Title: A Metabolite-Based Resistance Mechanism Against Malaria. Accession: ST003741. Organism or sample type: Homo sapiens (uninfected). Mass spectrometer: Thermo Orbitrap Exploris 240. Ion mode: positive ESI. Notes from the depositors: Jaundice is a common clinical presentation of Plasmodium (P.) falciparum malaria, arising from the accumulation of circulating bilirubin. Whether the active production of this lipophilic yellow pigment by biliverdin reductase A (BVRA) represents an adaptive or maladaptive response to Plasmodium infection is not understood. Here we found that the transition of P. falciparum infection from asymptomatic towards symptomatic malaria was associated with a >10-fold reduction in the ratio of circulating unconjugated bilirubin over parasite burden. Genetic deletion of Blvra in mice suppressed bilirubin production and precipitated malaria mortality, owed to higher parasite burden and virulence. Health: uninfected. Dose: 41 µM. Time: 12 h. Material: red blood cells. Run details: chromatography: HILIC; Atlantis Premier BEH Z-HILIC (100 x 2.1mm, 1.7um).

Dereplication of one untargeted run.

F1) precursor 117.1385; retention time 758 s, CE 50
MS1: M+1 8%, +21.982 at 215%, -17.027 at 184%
52.9865: 26;
58.0653: 89 = C3H8N+ (C3H9N lost);
71.0687: 26;
72.0808: 100 = C4H10N+ (C2H7N lost);
86.0965: 34 = C5H12N+ (CH5N lost);
100.1121: 79 = C6H14N+ (NH3 lost)
ID: Ion C6H17N2+, likely [M+H]+ of C6H16N2; structure open. Class: Organonitrogen compounds. (p = 0.72)

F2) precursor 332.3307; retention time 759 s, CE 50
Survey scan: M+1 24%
58.0651: 39 = C3H8N+;
91.0542: 100 = C7H7+;
240.2687: 29 = C16H34N+ (C7H8 lost);
332.3311: 58 = C23H42N+ precursor
ID: [M]+ of C23H42N: Benzyl-dimethyl-tetradecylammonium, CCCCCCCCCCCCCC[N+](C)(C)Cc1ccccc1, or an isomer much like it. Class: Benzene and substituted derivatives. (p = 0.97).
Ranked candidates for C23H42N [M]+: 97% Benzyl-dimethyl-tetradecylammonium, CCCCCCCCCCCCCC[N+](C)(C)Cc1ccccc1; 3% other

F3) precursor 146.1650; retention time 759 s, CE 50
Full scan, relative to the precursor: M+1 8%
58.0652: 9 = C3H8N+ (C4H12N2 lost);
72.0808: 100 = C4H10N+ (piece *CCCCN);
75.0918: 4 = C3H11N2+ (C4H9N lost);
84.0810: 7;
112.1120: 17;
129.1385: 8 = C7H17N2+ (NH3 lost);
146.1650: 9 = C7H20N3+ precursor
ID: Neutral formula C7H19N3 ([M+H]+); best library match spermidine, SMILES NCCCCNCCCN. Belongs to Organic nitrogen compounds > Organonitrogen compounds.

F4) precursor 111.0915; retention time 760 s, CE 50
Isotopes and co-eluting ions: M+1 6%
41.0042: 1;
42.0338: 1 = C2H4N+ (C4H7N lost);
70.0651: 17 = C4H8N+ (C2H3N lost);
111.0916: 100 = C6H11N2+ precursor
ID: The ion is C6H11N2+. (p = 0.99)

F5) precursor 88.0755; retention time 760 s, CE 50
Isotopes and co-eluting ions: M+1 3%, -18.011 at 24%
43.0180: 31 = C2H3O+ (C2H7N lost);
43.0542: 11 = C3H7+ (CH3NO lost);
70.0651: 60 = C4H8N+ (H2O lost);
88.0756: 100 = C4H10NO+ precursor
ID: Ion C4H10NO+, likely [M+H]+ of C4H9NO; structure open. (p = 0.93)

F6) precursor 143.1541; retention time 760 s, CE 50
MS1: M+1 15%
55.0544: 20 = C4H7+ (C4H12N2 lost);
72.0807: 51 = C4H10N+ (C4H9N lost);
78.9208: 18;
100.1120: 100 = C6H14N+ (C2H5N lost)
ID: The ion is C8H19N2+. (p = 1.00)

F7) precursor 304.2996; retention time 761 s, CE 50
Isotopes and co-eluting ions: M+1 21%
58.0651: 32 = C3H8N+;
91.0541: 100 = C7H7+;
212.2367: 25 = C14H30N+ (C7H8 lost);
304.3000: 79 = C21H38N+ precursor
ID: The ion is C21H38N+. Class: Benzene and substituted derivatives. (p = 1.00)

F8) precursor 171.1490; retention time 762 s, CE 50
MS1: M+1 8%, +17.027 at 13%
46.0652: 92 = C2H8N+;
55.0544: 32 = C4H7+;
72.0445: 100 = C3H6NO+ (C6H13N lost);
83.0852: 27 = C6H11+ (piece *C1CCCCC1);
89.0712: 44 = C3H9N2O+ (C6H10 lost);
111.8739: 21;
167.2096: 27;
171.1495: 73 = C9H19N2O+ precursor
ID: [M+H]+ of C9H18N2O: 3-Cyclohexyl-1,1-dimethylurea, CN(C)C(=O)NC1CCCCC1. Class: Organic carbonic acids and derivatives. (p = 0.91).
Ranked candidates for C9H18N2O [M+H]+: 91% 3-Cyclohexyl-1,1-dimethylurea, CN(C)C(=O)NC1CCCCC1; 9% other

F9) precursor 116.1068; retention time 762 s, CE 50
70.0652: 100 = C4H8N+ (C2H6O lost);
72.0809: 30 = C4H10N+ (C2H4O lost);
73.0840: 11;
98.0967: 17 = C6H12N+ (H2O lost);
116.1069: 18 = C6H14NO+ precursor
ID: The ion is C6H14NO+. (p = 1.00)

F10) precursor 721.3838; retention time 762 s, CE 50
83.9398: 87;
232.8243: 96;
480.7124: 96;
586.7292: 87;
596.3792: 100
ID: No confident match or formula.

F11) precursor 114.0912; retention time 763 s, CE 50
43.0179: 7 = C2H3O+ (C4H9N lost);
44.0494: 100 = C2H6N+ (C4H6O lost);
58.0651: 7 = C3H8N+ (C3H4O lost);
72.0808: 17 = C4H10N+ (C2H2O lost);
86.0600: 11 = C4H8NO+ (C2H4 lost);
86.0712: 7;
91.0476: 4;
94.9583: 6;
114.0916: 17 = C6H12NO+ precursor
ID: The ion is C6H12NO+. (p = 0.97)

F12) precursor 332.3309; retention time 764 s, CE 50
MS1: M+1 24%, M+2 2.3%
58.0650: 37 = C3H8N+;
91.0542: 100 = C7H7+;
240.2688: 24 = C16H34N+ (C7H8 lost);
332.3312: 58 = C23H42N+ precursor
ID: The ion is C23H42N+. Class: Benzene and substituted derivatives. (p = 1.00)

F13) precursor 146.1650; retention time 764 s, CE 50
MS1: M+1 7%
58.0651: 6 = C3H8N+ (C4H12N2 lost);
72.0807: 100 = C4H10N+ (piece *CCCCN);
75.0917: 4 = C3H11N2+ (C4H9N lost);
84.0809: 8;
112.1120: 19;
129.1388: 9 = C7H17N2+ (NH3 lost);
146.1652: 12 = C7H20N3+ precursor
ID: Neutral formula C7H19N3 ([M+H]+); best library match spermidine, SMILES NCCCCNCCCN. Class: Organic nitrogen compounds / Organonitrogen compounds.

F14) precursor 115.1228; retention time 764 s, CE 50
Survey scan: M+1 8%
44.0496: 7 = C2H6N+ (C4H9N lost);
55.0542: 32 = C4H7+ (C2H8N2 lost);
70.0653: 12 = C4H8N+ (C2H7N lost);
72.0807: 100 = C4H10N+ (C2H5N lost);
87.0918: 5 = C4H11N2+ (C2H4 lost);
95.8795: 4;
98.0964: 7 = C6H12N+ (NH3 lost);
115.1226: 8 = C6H15N2+ precursor
ID: Ion C6H15N2+, likely [M+H]+ of C6H14N2; structure open. (p = 0.74).
Ranked candidates for C6H14N2 [M+H]+: 5% 2,4,5-trimethylimidazolidine, CC1NC(C)C(C)N1; 4% 2-methyl-1,3-diazepane, CC1NCCCCN1; 4% N'-ethenylbutane-1,4-diamine, C=CNCCCCN; 3% 2-(aziridin-1-yl)-2-methylpropan-1-amine, CC(C)(CN)N1CC1; 84% other

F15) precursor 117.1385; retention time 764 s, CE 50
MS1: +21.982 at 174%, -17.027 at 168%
50.9759: 24;
58.0652: 49 = C3H8N+ (C3H9N lost);
72.0809: 91 = C4H10N+ (C2H7N lost);
86.0963: 48 = C5H12N+ (CH5N lost);
100.1123: 100 = C6H14N+ (NH3 lost)
ID: Ion C6H17N2+, likely [M+H]+ of C6H16N2; structure open. Class: Organonitrogen compounds. (p = 0.73)

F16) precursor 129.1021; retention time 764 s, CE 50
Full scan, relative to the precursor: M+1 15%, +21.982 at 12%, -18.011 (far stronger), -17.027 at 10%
83.0605: 26 = C4H7N2+ (C2H6O lost);
84.0809: 37 = C5H10N+ (CH3NO lost);
112.0997: 63;
112.1121: 39;
129.1021: 100 = C6H13N2O+ precursor
ID: The ion is C6H13N2O+. (p = 1.00).
Ranked candidates for C6H12N2O [M+H]+: 22% 1-oxido-4-aza-1-azoniabicyclo[2.2.2]octane, [O-][N+]12CCN(CC1)CC2; 4% 6-hydroxy-1,6-diazabicyclo[3.2.1]octane, ON1CN2CCCC1C2; 74% other

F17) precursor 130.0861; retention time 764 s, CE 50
41.0386: 16 = C3H5+ (C3H7NO2 lost);
57.0699: 100 = C4H9+ (C2H3NO2 lost);
74.0965: 49 = C4H12N+ (C2O2 lost);
84.0809: 47 = C5H10N+ (CH2O2 lost);
130.0864: 14 = C6H12NO2+ precursor
ID: Ion C6H12NO2+, likely [M+H]+ of C6H11NO2; structure open. (p = 0.96).
Ranked candidates for C6H11NO2 [M+H]+: 21% Pipecolic acid, O=C(O)C1CCCCN1; 3% 2-imino-4-methylpentanoic acid, CC(C)CC(=N)C(=O)O; 76% other

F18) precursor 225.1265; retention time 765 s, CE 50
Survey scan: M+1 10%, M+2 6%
58.0651: 100 = C3H8N+;
80.9094: 18;
168.0696: 65 = C5H14NO3S+ (C3H7N lost);
225.1265: 37 = C8H21N2O3S+ precursor
ID: The ion is C8H21N2O3S+. (p = 0.98)

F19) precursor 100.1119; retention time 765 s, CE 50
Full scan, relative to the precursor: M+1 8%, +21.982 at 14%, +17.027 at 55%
55.0543: 25 = C4H7+ (C2H7N lost);
83.0858: 17 = C6H11+ (NH3 lost);
88.9985: 7;
100.1119: 100 = C6H14N+ precursor
ID: The ion is C6H14N+. (p = 1.00)

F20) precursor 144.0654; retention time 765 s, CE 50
43.0180: 28 = C2H3O+;
72.0809: 100 = C4H10N+ (C2O3 lost);
96.0450: 26 = C5H6NO+ (CH4O2 lost);
98.0602: 26 = C5H8NO+ (CH2O2 lost);
144.0662: 49 = C6H10NO3+ precursor
ID: The ion is C6H10NO3+. (p = 0.99)

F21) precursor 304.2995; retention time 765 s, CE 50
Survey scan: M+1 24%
58.0651: 36 = C3H8N+;
91.0542: 100 = C7H7+;
212.2374: 29 = C14H30N+ (C7H8 lost);
304.2995: 79 = C21H38N+ precursor
ID: [M]+ of C21H38N: Benzododecinium, CCCCCCCCCCCC[N+](C)(C)Cc1ccccc1, or an isomer much like it. Class: Benzene and substituted derivatives. (p = 0.97).
Ranked candidates for C21H38N [M]+: 97% Benzododecinium, CCCCCCCCCCCC[N+](C)(C)Cc1ccccc1; 3% other

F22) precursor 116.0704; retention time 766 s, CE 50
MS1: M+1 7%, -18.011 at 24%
70.0651: 100 = C4H8N+ pyrrolinium (proline/pyrrolidine immonium);
72.0810: 20 = C4H10N+ (CO2 lost);
73.0841: 8;
98.0964: 13;
116.0709: 28 = C5H10NO2+ precursor
ID: [M+H]+ of C5H9NO2: Proline, O=C(O)C1CCCN1. Class: Carboxylic acids and derivatives. (p = 0.95).
Ranked candidates for C5H9NO2 [M+H]+: 95% Proline, O=C(O)C1CCCN1; 5% other

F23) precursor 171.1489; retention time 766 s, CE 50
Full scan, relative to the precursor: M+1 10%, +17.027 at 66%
46.0651: 100 = C2H8N+;
55.0544: 22 = C4H7+;
70.9660: 20;
72.0446: 65 = C3H6NO+ (C6H13N lost);
89.0707: 35 = C3H9N2O+ (C6H10 lost);
100.1124: 42 = C6H14N+ (C3H5NO lost);
171.1500: 34 = C9H19N2O+ precursor
ID: Ion C9H19N2O+, likely [M+H]+ of C9H18N2O; structure open. Class: Organic carbonic acids and derivatives. (p = 0.97).
Ranked candidates for C9H18N2O [M+H]+: 30% 3-Cyclohexyl-1,1-dimethylurea, CN(C)C(=O)NC1CCCCC1; 70% other

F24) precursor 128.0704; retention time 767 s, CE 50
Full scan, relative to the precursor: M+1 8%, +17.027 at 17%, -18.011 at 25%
55.0544: 15 = C4H7+ (C2H3NO2 lost);
82.0648: 74 = C5H8N+ (CH2O2 lost);
128.0706: 100 = C6H10NO2+ precursor
ID: The ion is C6H10NO2+. (p = 1.00).
Ranked candidates: 31% O=C(O)C1=NCCCC1 as [M+H]+; 7% Isoguvacine, O=C(O)C1=CCNCC1 as [M+H]+; 4% O=C(O)C1CCC(O)CN1 as [M+H-H2O]+; 4% 4-Methylene-proline, C=C1CNC(C(=O)O)C1 as [M+H]+; 54% other

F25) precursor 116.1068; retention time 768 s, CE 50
70.0651: 100 = C4H8N+ (C2H6O lost);
72.0809: 17 = C4H10N+ (C2H4O lost);
73.0839: 6;
98.0966: 17 = C6H12N+ (H2O lost);
116.1070: 16 = C6H14NO+ precursor
ID: The ion is C6H14NO+. (p = 1.00)

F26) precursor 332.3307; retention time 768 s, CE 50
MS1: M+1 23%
58.0651: 35 = C3H8N+;
91.0542: 100 = C7H7+;
240.2688: 26 = C16H34N+ (C7H8 lost);
332.3308: 60 = C23H42N+ precursor
ID: [M]+ of C23H42N: Benzyl-dimethyl-tetradecylammonium, CCCCCCCCCCCCCC[N+](C)(C)Cc1ccccc1, or an isomer much like it. Class: Benzene and substituted derivatives. (p = 0.97).
Ranked candidates for C23H42N [M]+: 97% Benzyl-dimethyl-tetradecylammonium, CCCCCCCCCCCCCC[N+](C)(C)Cc1ccccc1; 3% other

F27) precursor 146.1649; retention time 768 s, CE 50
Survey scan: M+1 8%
58.0651: 10 = C3H8N+ (C4H12N2 lost);
72.0807: 100 = C4H10N+ (piece *CCCCN);
75.0917: 4 = C3H11N2+ (C4H9N lost);
84.0807: 9;
112.1120: 20;
129.1389: 8 = C7H17N2+ (NH3 lost);
146.1655: 8 = C7H20N3+ precursor
ID: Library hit: spermidine; C7H19N3; [M+H]+; NCCCCNCCCN. Compound class: Organic nitrogen compounds > Organonitrogen compounds.

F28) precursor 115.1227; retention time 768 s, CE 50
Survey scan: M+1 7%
44.0495: 6 = C2H6N+ (C4H9N lost);
55.0542: 25 = C4H7+ (C2H8N2 lost);
57.0142: 3;
70.0649: 6 = C4H8N+ (C2H7N lost);
72.0807: 100 = C4H10N+ (C2H5N lost);
87.0915: 4;
93.0776: 3;
98.0970: 6 = C6H12N+ (NH3 lost);
115.1230: 8 = C6H15N2+ precursor
ID: Ion C6H15N2+, likely [M+H]+ of C6H14N2; structure open. (p = 0.74).
Ranked candidates for C6H14N2 [M+H]+: 5% 2,4,5-trimethylimidazolidine, CC1NC(C)C(C)N1; 4% 2-methyl-1,3-diazepane, CC1NCCCCN1; 4% N'-ethenylbutane-1,4-diamine, C=CNCCCCN; 3% 2-(aziridin-1-yl)-2-methylpropan-1-amine, CC(C)(CN)N1CC1; 84% other

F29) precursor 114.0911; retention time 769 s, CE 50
43.0180: 5 = C2H3O+ (C4H9N lost);
44.0494: 100 = C2H6N+ (C4H6O lost);
53.9277: 4;
58.0653: 4;
68.0496: 4 = C4H6N+ (C2H6O lost);
72.0809: 14 = C4H10N+ (C2H2O lost);
86.0602: 8 = C4H8NO+ (C2H4 lost);
86.0712: 8;
114.0910: 22 = C6H12NO+ precursor
ID: The ion is C6H12NO+. (p = 0.97)

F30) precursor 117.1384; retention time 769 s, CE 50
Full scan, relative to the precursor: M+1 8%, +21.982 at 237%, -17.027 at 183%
44.0495: 43 = C2H6N+ (C4H11N lost);
58.0652: 100 = C3H8N+ (C3H9N lost);
72.0810: 97 = C4H10N+ (C2H7N lost);
86.0965: 43 = C5H12N+ (CH5N lost);
96.0566: 28;
100.1119: 74 = C6H14N+ (NH3 lost)
ID: Ion C6H17N2+, likely [M+H]+ of C6H16N2; structure open. Class: Organonitrogen compounds. (p = 0.72)

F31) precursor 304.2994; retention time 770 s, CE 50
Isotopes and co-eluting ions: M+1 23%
58.0650: 29 = C3H8N+;
91.0542: 100 = C7H7+;
212.2372: 28 = C14H30N+ (C7H8 lost);
304.2995: 77 = C21H38N+ precursor
ID: [M]+ of C21H38N: Benzododecinium, CCCCCCCCCCCC[N+](C)(C)Cc1ccccc1, or an isomer much like it. Class: Benzene and substituted derivatives. (p = 0.97).
Ranked candidates for C21H38N [M]+: 97% Benzododecinium, CCCCCCCCCCCC[N+](C)(C)Cc1ccccc1; 3% other

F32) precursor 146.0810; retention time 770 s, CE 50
58.0652: 8 = C3H8N+ (C3H4O3 lost);
72.0808: 100 = C4H10N+ (C2H2O3 lost);
75.0917: 5;
84.0808: 8 = C5H10N+ (CH2O3 lost);
112.1120: 21;
129.1386: 8
ID: Ion C6H12NO3+, likely [M+H]+ of C6H11NO3; structure open. Class: Carboxylic acids and derivatives. (p = 0.97)

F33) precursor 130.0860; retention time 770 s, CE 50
41.0385: 20 = C3H5+ (C3H7NO2 lost);
48.0341: 9;
57.0699: 100 = C4H9+ (C2H3NO2 lost);
68.9463: 11;
74.0963: 51 = C4H12N+ (C2O2 lost);
83.1107: 10;
84.0807: 50 = C5H10N+ (CH2O2 lost);
127.0140: 10;
130.0863: 17 = C6H12NO2+ precursor
ID: Ion C6H12NO2+, likely [M+H]+ of C6H11NO2; structure open. (p = 0.95).
Ranked candidates for C6H11NO2 [M+H]+: 21% Pipecolic acid, O=C(O)C1CCCCN1; 3% 2-imino-4-methylpentanoic acid, CC(C)CC(=N)C(=O)O; 76% other

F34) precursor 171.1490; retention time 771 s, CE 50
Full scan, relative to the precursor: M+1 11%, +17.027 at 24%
46.0651: 92 = C2H8N+;
55.0543: 30 = C4H7+;
72.0442: 100 = C3H6NO+ (C6H13N lost);
88.0188: 23;
89.0707: 33 = C3H9N2O+ (C6H10 lost);
171.1495: 42 = C9H19N2O+ precursor
ID: Ion C9H19N2O+, likely [M+H]+ of C9H18N2O; structure open. Class: Organic carbonic acids and derivatives. (p = 0.99).
Ranked candidates for C9H18N2O [M+H]+: 31% 3-Cyclohexyl-1,1-dimethylurea, CN(C)C(=O)NC1CCCCC1; 69% other

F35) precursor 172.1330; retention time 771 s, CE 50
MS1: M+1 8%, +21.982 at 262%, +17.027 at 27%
44.9034: 44;
67.0543: 100 = C5H7+;
109.1016: 76 = C8H13+ (CH5NO2 lost);
148.8487: 52
ID: The ion is C9H18NO2+. (p = 0.99)

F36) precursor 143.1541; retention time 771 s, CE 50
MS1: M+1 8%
55.0540: 22 = C4H7+ (C4H12N2 lost);
72.0810: 72 = C4H10N+ (C4H9N lost);
100.1124: 100 = C6H14N+ (C2H5N lost);
102.8844: 24;
126.8768: 21
ID: The ion is C8H19N2+. (p = 0.99)

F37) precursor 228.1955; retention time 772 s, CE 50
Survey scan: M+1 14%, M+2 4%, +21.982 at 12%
54.9183: 71;
95.0857: 82 = C7H11+;
109.1017: 100 = C8H13+;
116.9867: 71
ID: The ion is C13H26NO2+. (p = 0.97)

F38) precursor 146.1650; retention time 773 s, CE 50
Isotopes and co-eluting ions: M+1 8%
58.0651: 10 = C3H8N+ (C4H12N2 lost);
72.0807: 100 = C4H10N+ (piece *CCCCN);
75.0916: 4 = C3H11N2+ (C4H9N lost);
84.0807: 8;
112.1120: 20;
129.1385: 9 = C7H17N2+ (NH3 lost);
146.1653: 10 = C7H20N3+ precursor
ID: Neutral formula C7H19N3 ([M+H]+); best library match spermidine, SMILES NCCCCNCCCN. (Organic nitrogen compounds > Organonitrogen compounds)
